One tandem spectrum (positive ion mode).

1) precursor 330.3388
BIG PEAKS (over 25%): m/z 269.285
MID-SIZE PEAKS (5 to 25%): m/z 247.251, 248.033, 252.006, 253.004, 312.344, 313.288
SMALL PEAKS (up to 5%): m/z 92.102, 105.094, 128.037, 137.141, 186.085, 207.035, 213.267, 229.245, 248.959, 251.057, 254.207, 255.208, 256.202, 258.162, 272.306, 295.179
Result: Ion formula C20H44NO2+; adduct and structure open. Retention time: 0.3 min.
Candidates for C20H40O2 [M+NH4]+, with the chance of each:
  eicosanoate, CCCCCCCCCCCCCCCCCCCC(=O)O (30%)
  ethyl stearate, CCCCCCCCCCCCCCCCCC(=O)OCC (6%)
  other (64%)
Peaks:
  269.285 C18H37O+ (C2H7NO lost)

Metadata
Species: Homo sapiens
Instrument: LTQ Orbitrap Velos
Preparation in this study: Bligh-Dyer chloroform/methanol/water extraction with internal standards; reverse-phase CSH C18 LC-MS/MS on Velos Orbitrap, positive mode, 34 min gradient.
Strain: HEK293T
Time: 48 h
Material: cells
Treatment: viral protein NSP10 plasmid
Dataset: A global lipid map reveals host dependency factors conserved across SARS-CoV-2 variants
